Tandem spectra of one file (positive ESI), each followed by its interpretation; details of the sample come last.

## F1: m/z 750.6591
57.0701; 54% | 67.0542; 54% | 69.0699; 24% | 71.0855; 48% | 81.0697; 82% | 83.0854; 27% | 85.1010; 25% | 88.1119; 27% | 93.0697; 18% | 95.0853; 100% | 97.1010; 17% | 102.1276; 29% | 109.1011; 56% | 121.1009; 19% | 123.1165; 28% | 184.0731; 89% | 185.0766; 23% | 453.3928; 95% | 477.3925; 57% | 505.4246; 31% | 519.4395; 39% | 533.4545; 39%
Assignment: The ion is best explained as C46H88NO6+. Collision energy 27.5.
Peaks: 57.0701 = C4H9+; 67.0542 = C5H7+; 69.0699 = C5H9+; 71.0855 = C5H11+; 81.0697 = C6H9+; 83.0854 = C6H11+; 85.1010 = C6H13+; 93.0697 = C7H9+; 95.0853 = C7H11+; 97.1010 = C7H13+; 109.1011 = C8H13+; 121.1009 = C9H13+; 123.1165 = C9H15+; 453.3928 = C28H53O4+; 477.3925 = C30H53O4+; 505.4246 = C32H57O4+; 519.4395 = C33H59O4+; 533.4545 = C34H61O4+

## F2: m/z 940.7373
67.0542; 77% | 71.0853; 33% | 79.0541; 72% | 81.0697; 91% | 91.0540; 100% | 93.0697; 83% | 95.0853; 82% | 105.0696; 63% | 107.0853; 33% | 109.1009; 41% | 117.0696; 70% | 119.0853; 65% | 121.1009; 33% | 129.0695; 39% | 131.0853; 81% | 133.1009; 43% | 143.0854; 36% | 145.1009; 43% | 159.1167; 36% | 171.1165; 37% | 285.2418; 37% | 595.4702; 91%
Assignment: Best ion formula, uncertain: C61H98NO6+. Collision energy 27.5.
Peaks: 67.0542 = C5H7+; 71.0853 = C5H11+; 79.0541 = C6H7+; 81.0697 = C6H9+; 91.0540 = C7H7+; 93.0697 = C7H9+; 95.0853 = C7H11+; 105.0696 = C8H9+; 107.0853 = C8H11+; 109.1009 = C8H13+; 117.0696 = C9H9+; 119.0853 = C9H11+; 121.1009 = C9H13+; 129.0695 = C10H9+; 131.0853 = C10H11+; 133.1009 = C10H13+; 143.0854 = C11H11+; 145.1009 = C11H13+; 159.1167 = C12H15+; 171.1165 = C13H15+; 285.2418 = C17H33O3+; 595.4702 = C39H63O4+

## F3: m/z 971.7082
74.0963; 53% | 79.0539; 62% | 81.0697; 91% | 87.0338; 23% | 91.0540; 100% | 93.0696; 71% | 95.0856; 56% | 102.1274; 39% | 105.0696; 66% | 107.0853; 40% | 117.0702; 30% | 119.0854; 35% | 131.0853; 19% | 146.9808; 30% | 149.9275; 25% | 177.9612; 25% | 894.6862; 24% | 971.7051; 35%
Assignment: Best ion formula, uncertain: C63H96NaO6+. Collision energy 27.5.
Peaks: 79.0539 = C6H7+; 81.0697 = C6H9+; 91.0540 = C7H7+; 93.0696 = C7H9+; 95.0856 = C7H11+; 105.0696 = C8H9+; 107.0853 = C8H11+; 117.0702 = C9H9+; 119.0854 = C9H11+; 131.0853 = C10H11+; 971.7051 = C63H96NaO6+ precursor

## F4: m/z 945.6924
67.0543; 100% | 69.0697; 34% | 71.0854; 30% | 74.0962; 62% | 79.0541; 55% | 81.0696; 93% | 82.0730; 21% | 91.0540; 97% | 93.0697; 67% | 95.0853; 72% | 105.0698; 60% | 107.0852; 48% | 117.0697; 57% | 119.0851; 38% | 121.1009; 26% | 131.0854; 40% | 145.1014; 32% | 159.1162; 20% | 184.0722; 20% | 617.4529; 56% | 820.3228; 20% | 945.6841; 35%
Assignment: Best ion formula, uncertain: C61H94NaO6+. Collision energy 27.5.
Peaks: 67.0543 = C5H7+; 69.0697 = C5H9+; 71.0854 = C5H11+; 79.0541 = C6H7+; 81.0696 = C6H9+; 91.0540 = C7H7+; 93.0697 = C7H9+; 95.0853 = C7H11+; 105.0698 = C8H9+; 107.0852 = C8H11+; 117.0697 = C9H9+; 119.0851 = C9H11+; 121.1009 = C9H13+; 131.0854 = C10H11+; 145.1014 = C11H13+; 159.1162 = C12H15+; 617.4529 = C39H62NaO4+; 945.6841 = C61H94NaO6+ precursor

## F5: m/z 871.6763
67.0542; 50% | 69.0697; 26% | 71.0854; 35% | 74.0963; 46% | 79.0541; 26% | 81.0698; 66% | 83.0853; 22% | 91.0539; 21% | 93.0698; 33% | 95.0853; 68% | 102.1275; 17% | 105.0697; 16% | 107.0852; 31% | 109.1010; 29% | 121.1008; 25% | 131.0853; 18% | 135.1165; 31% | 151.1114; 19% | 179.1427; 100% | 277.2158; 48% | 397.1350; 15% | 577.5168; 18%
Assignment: Best ion formula, uncertain: C55H92NaO6+. Collision energy 27.5.
Peaks: 67.0542 = C5H7+; 69.0697 = C5H9+; 71.0854 = C5H11+; 79.0541 = C6H7+; 81.0698 = C6H9+; 83.0853 = C6H11+; 91.0539 = C7H7+; 93.0698 = C7H9+; 95.0853 = C7H11+; 105.0697 = C8H9+; 107.0852 = C8H11+; 109.1010 = C8H13+; 121.1008 = C9H13+; 131.0853 = C10H11+; 135.1165 = C10H15+; 151.1114 = C10H15O+; 179.1427 = C12H19O+; 277.2158 = C18H29O2+

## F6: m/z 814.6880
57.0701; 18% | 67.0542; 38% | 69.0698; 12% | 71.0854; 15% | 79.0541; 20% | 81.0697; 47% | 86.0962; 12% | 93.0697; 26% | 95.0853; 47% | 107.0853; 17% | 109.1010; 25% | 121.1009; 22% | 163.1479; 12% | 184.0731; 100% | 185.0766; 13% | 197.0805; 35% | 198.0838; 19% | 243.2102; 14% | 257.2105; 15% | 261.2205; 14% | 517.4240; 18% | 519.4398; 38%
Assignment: Formula only (level 4): ion C51H92NO6+; adduct uncertain. Collision energy 27.5.
Peaks: 57.0701 = C4H9+; 67.0542 = C5H7+; 69.0698 = C5H9+; 71.0854 = C5H11+; 79.0541 = C6H7+; 81.0697 = C6H9+; 86.0962 = C5H12N+; 93.0697 = C7H9+; 95.0853 = C7H11+; 107.0853 = C8H11+; 109.1010 = C8H13+; 121.1009 = C9H13+; 163.1479 = C12H19+; 197.0805 = C10H13O4+; 243.2102 = C18H27+; 257.2105 = C15H29O3+; 261.2205 = C18H29O+; 517.4240 = C33H57O4+; 519.4398 = C33H59O4+

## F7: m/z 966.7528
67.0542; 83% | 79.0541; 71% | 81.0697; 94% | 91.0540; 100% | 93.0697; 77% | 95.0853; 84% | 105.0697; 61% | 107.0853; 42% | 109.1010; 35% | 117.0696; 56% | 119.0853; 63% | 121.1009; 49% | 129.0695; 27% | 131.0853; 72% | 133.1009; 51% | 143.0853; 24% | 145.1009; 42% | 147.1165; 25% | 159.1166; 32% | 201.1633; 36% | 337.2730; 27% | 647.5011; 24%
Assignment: C63H100NO6+; most likely C63H96O6 as [M+NH4]+. No structure assigned. Collision energy 27.5.
Peaks: 67.0542 = C5H7+; 79.0541 = C6H7+; 81.0697 = C6H9+; 91.0540 = C7H7+; 93.0697 = C7H9+; 95.0853 = C7H11+; 105.0697 = C8H9+; 107.0853 = C8H11+; 109.1010 = C8H13+; 117.0696 = C9H9+; 119.0853 = C9H11+; 121.1009 = C9H13+; 129.0695 = C10H9+; 131.0853 = C10H11+; 133.1009 = C10H13+; 143.0853 = C11H11+; 145.1009 = C11H13+; 147.1165 = C11H15+; 159.1166 = C12H15+; 201.1633 = C15H21+; 337.2730 = C21H37O3+; 647.5011 = C43H67O4+

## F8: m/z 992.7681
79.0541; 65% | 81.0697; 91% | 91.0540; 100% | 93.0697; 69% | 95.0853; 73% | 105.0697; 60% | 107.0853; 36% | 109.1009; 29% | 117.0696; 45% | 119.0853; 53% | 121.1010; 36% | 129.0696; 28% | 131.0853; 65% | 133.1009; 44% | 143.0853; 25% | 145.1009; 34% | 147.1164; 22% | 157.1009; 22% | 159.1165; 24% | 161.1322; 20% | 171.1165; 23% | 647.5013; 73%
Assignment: C65H102NO6+; most likely C65H98O6 as [M+NH4]+. No structure assigned. Collision energy 27.5.
Peaks: 79.0541 = C6H7+; 81.0697 = C6H9+; 91.0540 = C7H7+; 93.0697 = C7H9+; 95.0853 = C7H11+; 105.0697 = C8H9+; 107.0853 = C8H11+; 109.1009 = C8H13+; 117.0696 = C9H9+; 119.0853 = C9H11+; 121.1010 = C9H13+; 129.0696 = C10H9+; 131.0853 = C10H11+; 133.1009 = C10H13+; 143.0853 = C11H11+; 145.1009 = C11H13+; 147.1164 = C11H15+; 157.1009 = C12H13+; 159.1165 = C12H15+; 161.1322 = C12H17+; 171.1165 = C13H15+; 647.5013 = C43H67O4+

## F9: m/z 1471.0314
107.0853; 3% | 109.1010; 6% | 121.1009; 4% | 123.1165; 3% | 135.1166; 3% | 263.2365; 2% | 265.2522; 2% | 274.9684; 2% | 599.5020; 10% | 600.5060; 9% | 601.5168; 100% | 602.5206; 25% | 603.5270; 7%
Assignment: Unassigned. Collision energy 27.5.

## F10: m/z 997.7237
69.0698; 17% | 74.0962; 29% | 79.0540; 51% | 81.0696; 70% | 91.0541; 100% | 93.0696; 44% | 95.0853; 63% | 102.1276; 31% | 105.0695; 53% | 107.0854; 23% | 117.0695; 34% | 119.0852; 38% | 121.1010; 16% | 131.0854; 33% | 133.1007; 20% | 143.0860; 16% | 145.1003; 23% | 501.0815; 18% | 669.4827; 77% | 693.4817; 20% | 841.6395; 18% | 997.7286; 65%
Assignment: Best ion formula, uncertain: C65H98NaO6+. Collision energy 27.5.
Peaks: 69.0698 = C5H9+; 79.0540 = C6H7+; 81.0696 = C6H9+; 91.0541 = C7H7+; 93.0696 = C7H9+; 95.0853 = C7H11+; 105.0695 = C8H9+; 107.0854 = C8H11+; 117.0695 = C9H9+; 119.0852 = C9H11+; 121.1010 = C9H13+; 131.0854 = C10H11+; 133.1007 = C10H13+; 143.0860 = C11H11+; 145.1003 = C11H13+; 669.4827 = C43H66NaO4+; 997.7286 = C65H98NaO6+ precursor

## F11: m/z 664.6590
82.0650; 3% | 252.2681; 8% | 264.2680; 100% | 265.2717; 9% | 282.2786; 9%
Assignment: [M+H]+ of Cer 18:1;O2/25:0, C43H85NO3 (rule-based lipid annotation). Collision energy 27.5.
Peaks: 252.2681 = C17H34N+; 264.2680 = C18H34N+; 282.2786 = C18H36NO+

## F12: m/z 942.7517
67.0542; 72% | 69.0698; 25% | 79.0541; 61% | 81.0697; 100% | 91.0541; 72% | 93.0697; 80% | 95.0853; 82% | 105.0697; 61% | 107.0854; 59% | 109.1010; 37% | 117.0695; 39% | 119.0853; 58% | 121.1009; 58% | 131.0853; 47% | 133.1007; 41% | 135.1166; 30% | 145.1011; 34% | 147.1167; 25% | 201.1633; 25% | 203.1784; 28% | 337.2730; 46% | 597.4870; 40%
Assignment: C61H100NO6+; most likely C61H96O6 as [M+NH4]+. No structure assigned. Collision energy 27.5.
Peaks: 67.0542 = C5H7+; 69.0698 = C5H9+; 79.0541 = C6H7+; 81.0697 = C6H9+; 91.0541 = C7H7+; 93.0697 = C7H9+; 95.0853 = C7H11+; 105.0697 = C8H9+; 107.0854 = C8H11+; 109.1010 = C8H13+; 117.0695 = C9H9+; 119.0853 = C9H11+; 121.1009 = C9H13+; 131.0853 = C10H11+; 133.1007 = C10H13+; 135.1166 = C10H15+; 145.1011 = C11H13+; 147.1167 = C11H15+; 201.1633 = C15H21+; 203.1784 = C15H23+; 337.2730 = C21H37O3+; 597.4870 = C39H65O4+

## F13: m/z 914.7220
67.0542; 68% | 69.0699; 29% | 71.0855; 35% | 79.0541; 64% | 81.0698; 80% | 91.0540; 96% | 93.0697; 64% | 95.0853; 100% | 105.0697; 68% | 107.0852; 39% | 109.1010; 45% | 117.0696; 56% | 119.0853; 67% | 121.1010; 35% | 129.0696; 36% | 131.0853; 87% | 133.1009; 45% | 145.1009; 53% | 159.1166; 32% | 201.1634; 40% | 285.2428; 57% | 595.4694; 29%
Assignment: Best ion formula, uncertain: C59H96NO6+. Collision energy 27.5.
Peaks: 67.0542 = C5H7+; 69.0699 = C5H9+; 71.0855 = C5H11+; 79.0541 = C6H7+; 81.0698 = C6H9+; 91.0540 = C7H7+; 93.0697 = C7H9+; 95.0853 = C7H11+; 105.0697 = C8H9+; 107.0852 = C8H11+; 109.1010 = C8H13+; 117.0696 = C9H9+; 119.0853 = C9H11+; 121.1010 = C9H13+; 129.0696 = C10H9+; 131.0853 = C10H11+; 133.1009 = C10H13+; 145.1009 = C11H13+; 159.1166 = C12H15+; 201.1634 = C15H21+; 285.2428 = C17H33O3+; 595.4694 = C39H63O4+

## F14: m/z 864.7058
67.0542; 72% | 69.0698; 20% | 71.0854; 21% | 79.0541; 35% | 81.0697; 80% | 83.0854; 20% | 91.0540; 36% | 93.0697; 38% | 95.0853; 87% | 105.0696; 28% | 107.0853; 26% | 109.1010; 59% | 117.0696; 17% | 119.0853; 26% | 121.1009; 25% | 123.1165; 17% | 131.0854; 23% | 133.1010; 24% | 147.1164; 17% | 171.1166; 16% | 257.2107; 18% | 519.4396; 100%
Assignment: Best ion formula, uncertain: C55H94NO6+. Collision energy 27.5.
Peaks: 67.0542 = C5H7+; 69.0698 = C5H9+; 71.0854 = C5H11+; 79.0541 = C6H7+; 81.0697 = C6H9+; 83.0854 = C6H11+; 91.0540 = C7H7+; 93.0697 = C7H9+; 95.0853 = C7H11+; 105.0696 = C8H9+; 107.0853 = C8H11+; 109.1010 = C8H13+; 117.0696 = C9H9+; 119.0853 = C9H11+; 121.1009 = C9H13+; 123.1165 = C9H15+; 131.0854 = C10H11+; 133.1010 = C10H13+; 147.1164 = C11H15+; 171.1166 = C13H15+; 257.2107 = C15H29O3+; 519.4396 = C33H59O4+

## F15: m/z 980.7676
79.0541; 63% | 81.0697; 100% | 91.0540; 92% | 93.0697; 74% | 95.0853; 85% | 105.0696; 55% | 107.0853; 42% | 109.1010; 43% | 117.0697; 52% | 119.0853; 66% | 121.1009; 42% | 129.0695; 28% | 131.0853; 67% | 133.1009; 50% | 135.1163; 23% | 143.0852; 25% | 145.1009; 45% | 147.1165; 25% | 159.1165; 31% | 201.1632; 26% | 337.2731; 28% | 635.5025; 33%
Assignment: C64H102NO6+; most likely C64H98O6 as [M+NH4]+. No structure assigned. Collision energy 27.5.
Peaks: 79.0541 = C6H7+; 81.0697 = C6H9+; 91.0540 = C7H7+; 93.0697 = C7H9+; 95.0853 = C7H11+; 105.0696 = C8H9+; 107.0853 = C8H11+; 109.1010 = C8H13+; 117.0697 = C9H9+; 119.0853 = C9H11+; 121.1009 = C9H13+; 129.0695 = C10H9+; 131.0853 = C10H11+; 133.1009 = C10H13+; 135.1163 = C10H15+; 143.0852 = C11H11+; 145.1009 = C11H13+; 147.1165 = C11H15+; 159.1165 = C12H15+; 201.1632 = C15H21+; 337.2731 = C21H37O3+; 635.5025 = C42H67O4+

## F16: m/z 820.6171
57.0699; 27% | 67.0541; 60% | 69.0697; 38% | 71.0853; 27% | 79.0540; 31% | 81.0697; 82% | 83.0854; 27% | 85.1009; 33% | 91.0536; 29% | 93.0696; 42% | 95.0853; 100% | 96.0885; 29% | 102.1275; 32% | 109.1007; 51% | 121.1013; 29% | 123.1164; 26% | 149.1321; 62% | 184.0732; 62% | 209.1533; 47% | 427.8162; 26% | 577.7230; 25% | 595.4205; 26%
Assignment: [M+H]+ of PC O-40:6, C48H86NO7P (rule-based lipid annotation). Collision energy 27.5.
Peaks: 57.0699 = C4H9+; 67.0541 = C5H7+; 69.0697 = C5H9+; 71.0853 = C5H11+; 79.0540 = C6H7+; 81.0697 = C6H9+; 83.0854 = C6H11+; 85.1009 = C6H13+; 91.0536 = C7H7+; 93.0696 = C7H9+; 95.0853 = C7H11+; 102.1275 = C6H16N+; 109.1007 = C8H13+; 121.1013 = C9H13+; 123.1164 = C9H15+; 149.1321 = C11H17+; 209.1533 = C13H21O2+

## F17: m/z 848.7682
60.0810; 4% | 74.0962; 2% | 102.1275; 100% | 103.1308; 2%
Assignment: Composition C53H102NO6+; not identified further. Collision energy 27.5.

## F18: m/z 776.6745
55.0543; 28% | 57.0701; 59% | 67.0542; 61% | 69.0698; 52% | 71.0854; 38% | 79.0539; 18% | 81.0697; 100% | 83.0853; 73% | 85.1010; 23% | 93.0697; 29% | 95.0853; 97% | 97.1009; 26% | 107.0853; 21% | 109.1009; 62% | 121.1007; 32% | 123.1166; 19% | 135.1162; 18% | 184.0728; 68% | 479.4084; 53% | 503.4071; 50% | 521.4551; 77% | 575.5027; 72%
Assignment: Level 3: TG 45:3 | C48H86O6 | [M+NH4]+. Collision energy 27.5.
Peaks: 55.0543 = C4H7+; 57.0701 = C4H9+; 67.0542 = C5H7+; 69.0698 = C5H9+; 71.0854 = C5H11+; 79.0539 = C6H7+; 81.0697 = C6H9+; 83.0853 = C6H11+; 85.1010 = C6H13+; 93.0697 = C7H9+; 95.0853 = C7H11+; 97.1009 = C7H13+; 107.0853 = C8H11+; 109.1009 = C8H13+; 121.1007 = C9H13+; 123.1166 = C9H15+; 135.1162 = C10H15+; 479.4084 = C30H55O4+; 503.4071 = C32H55O4+; 521.4551 = C33H61O4+; 575.5027 = C37H67O4+

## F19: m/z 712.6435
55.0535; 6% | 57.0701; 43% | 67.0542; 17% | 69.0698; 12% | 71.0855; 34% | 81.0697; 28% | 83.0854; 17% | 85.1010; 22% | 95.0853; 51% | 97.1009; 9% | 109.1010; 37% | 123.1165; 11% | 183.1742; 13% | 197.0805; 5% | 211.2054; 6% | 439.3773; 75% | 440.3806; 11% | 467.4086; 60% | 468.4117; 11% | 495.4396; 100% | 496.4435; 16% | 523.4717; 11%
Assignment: Level 3: TG 40:0 | C43H82O6 | [M+NH4]+. Only the total of carbons and double bonds is known. Collision energy 27.5.
Peaks: 55.0535 = C4H7+; 57.0701 = C4H9+; 67.0542 = C5H7+; 69.0698 = C5H9+; 71.0855 = C5H11+; 81.0697 = C6H9+; 83.0854 = C6H11+; 85.1010 = C6H13+; 95.0853 = C7H11+; 97.1009 = C7H13+; 109.1010 = C8H13+; 123.1165 = C9H15+; 183.1742 = C12H23O+; 197.0805 = C10H13O4+; 211.2054 = C14H27O+; 439.3773 = C27H51O4+; 467.4086 = C29H55O4+; 495.4396 = C31H59O4+; 523.4717 = C33H63O4+

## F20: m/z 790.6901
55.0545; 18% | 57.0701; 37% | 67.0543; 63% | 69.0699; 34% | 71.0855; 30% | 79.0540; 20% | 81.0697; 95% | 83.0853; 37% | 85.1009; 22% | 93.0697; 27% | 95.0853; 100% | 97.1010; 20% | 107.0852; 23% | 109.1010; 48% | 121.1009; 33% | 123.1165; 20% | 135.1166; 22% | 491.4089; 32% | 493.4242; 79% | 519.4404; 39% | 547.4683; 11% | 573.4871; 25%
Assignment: Lipid: TG 46:3 (C49H88O6, [M+NH4]+). Collision energy 27.5.
Peaks: 55.0545 = C4H7+; 57.0701 = C4H9+; 67.0543 = C5H7+; 69.0699 = C5H9+; 71.0855 = C5H11+; 79.0540 = C6H7+; 81.0697 = C6H9+; 83.0853 = C6H11+; 85.1009 = C6H13+; 93.0697 = C7H9+; 95.0853 = C7H11+; 97.1010 = C7H13+; 107.0852 = C8H11+; 109.1010 = C8H13+; 121.1009 = C9H13+; 123.1165 = C9H15+; 135.1166 = C10H15+; 491.4089 = C31H55O4+; 493.4242 = C31H57O4+; 519.4404 = C33H59O4+; 573.4871 = C37H65O4+

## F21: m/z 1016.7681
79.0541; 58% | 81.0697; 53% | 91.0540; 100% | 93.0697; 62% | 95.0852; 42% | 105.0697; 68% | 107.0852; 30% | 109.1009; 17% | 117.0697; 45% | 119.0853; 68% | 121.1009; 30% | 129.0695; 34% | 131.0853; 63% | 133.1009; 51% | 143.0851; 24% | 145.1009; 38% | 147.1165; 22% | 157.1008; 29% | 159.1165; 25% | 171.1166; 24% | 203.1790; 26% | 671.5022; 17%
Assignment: C67H102NO6+; most likely C67H98O6 as [M+NH4]+. No structure assigned. Collision energy 27.5.
Peaks: 79.0541 = C6H7+; 81.0697 = C6H9+; 91.0540 = C7H7+; 93.0697 = C7H9+; 95.0852 = C7H11+; 105.0697 = C8H9+; 107.0852 = C8H11+; 109.1009 = C8H13+; 117.0697 = C9H9+; 119.0853 = C9H11+; 121.1009 = C9H13+; 129.0695 = C10H9+; 131.0853 = C10H11+; 133.1009 = C10H13+; 143.0851 = C11H11+; 145.1009 = C11H13+; 147.1165 = C11H15+; 157.1008 = C12H13+; 159.1165 = C12H15+; 171.1166 = C13H15+; 203.1790 = C15H23+; 671.5022 = C45H67O4+

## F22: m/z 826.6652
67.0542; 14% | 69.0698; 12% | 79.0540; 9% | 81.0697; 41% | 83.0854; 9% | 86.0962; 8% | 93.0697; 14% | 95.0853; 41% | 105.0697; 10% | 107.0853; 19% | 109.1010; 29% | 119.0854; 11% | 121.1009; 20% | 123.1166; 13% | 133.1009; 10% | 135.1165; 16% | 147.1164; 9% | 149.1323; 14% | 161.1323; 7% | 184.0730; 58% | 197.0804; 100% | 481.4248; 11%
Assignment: ether phosphatidylcholine; PC O-40:3; C48H92NO7P; [M+H]+. Collision energy 27.5.
Peaks: 67.0542 = C5H7+; 69.0698 = C5H9+; 79.0540 = C6H7+; 81.0697 = C6H9+; 83.0854 = C6H11+; 86.0962 = C5H12N+; 93.0697 = C7H9+; 95.0853 = C7H11+; 105.0697 = C8H9+; 107.0853 = C8H11+; 109.1010 = C8H13+; 119.0854 = C9H11+; 121.1009 = C9H13+; 123.1166 = C9H15+; 133.1009 = C10H13+; 135.1165 = C10H15+; 147.1164 = C11H15+; 149.1323 = C11H17+; 161.1323 = C12H17+; 197.0804 = C10H13O4+; 481.4248 = C30H57O4+

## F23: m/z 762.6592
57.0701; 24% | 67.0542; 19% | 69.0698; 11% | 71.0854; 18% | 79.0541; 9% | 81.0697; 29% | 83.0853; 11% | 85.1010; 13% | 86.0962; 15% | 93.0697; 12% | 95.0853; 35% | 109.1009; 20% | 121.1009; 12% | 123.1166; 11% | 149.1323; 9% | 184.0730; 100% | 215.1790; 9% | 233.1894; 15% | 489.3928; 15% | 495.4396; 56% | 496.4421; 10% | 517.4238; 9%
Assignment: Precursor ion composition C47H88NO6+; no structure assigned. Collision energy 27.5.
Peaks: 57.0701 = C4H9+; 67.0542 = C5H7+; 69.0698 = C5H9+; 71.0854 = C5H11+; 79.0541 = C6H7+; 81.0697 = C6H9+; 83.0853 = C6H11+; 85.1010 = C6H13+; 86.0962 = C5H12N+; 93.0697 = C7H9+; 95.0853 = C7H11+; 109.1009 = C8H13+; 121.1009 = C9H13+; 123.1166 = C9H15+; 149.1323 = C11H17+; 215.1790 = C16H23+; 233.1894 = C16H25O+; 489.3928 = C31H53O4+; 495.4396 = C31H59O4+; 517.4238 = C33H57O4+

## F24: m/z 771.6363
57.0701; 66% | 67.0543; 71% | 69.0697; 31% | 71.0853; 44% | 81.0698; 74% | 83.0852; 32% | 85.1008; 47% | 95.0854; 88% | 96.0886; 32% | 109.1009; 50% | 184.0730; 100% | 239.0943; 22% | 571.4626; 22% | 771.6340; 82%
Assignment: Level 3: SM 39:2;O2 | C44H87N2O6P | [M+H]+. Collision energy 27.5.
Peaks: 57.0701 = C4H9+; 67.0543 = C5H7+; 69.0697 = C5H9+; 71.0853 = C5H11+; 81.0698 = C6H9+; 83.0852 = C6H11+; 85.1008 = C6H13+; 95.0854 = C7H11+; 109.1009 = C8H13+; 771.6340 = C44H88N2O6P+ precursor

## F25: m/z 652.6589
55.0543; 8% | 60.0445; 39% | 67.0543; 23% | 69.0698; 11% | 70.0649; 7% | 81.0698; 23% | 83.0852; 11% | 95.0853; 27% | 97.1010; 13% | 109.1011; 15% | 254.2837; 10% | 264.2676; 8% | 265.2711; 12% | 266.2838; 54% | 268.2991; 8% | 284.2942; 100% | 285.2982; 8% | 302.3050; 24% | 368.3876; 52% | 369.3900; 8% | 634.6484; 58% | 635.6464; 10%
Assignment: Tentative: Cer 42:0;O2 (C42H85NO3, [M+H]+). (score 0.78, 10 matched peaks). Collision energy 27.5.
Peaks: 95.0853 = C7H11+; 97.1010 = C7H13+; 109.1011 = C8H13+; 254.2837 = C17H36N+; 266.2838 = C18H36N+; 268.2991 = C18H38N+; 284.2942 = C18H38NO+; 302.3050 = C18H40NO2+; 368.3876 = C24H50NO+; 634.6484 = C42H84NO2+
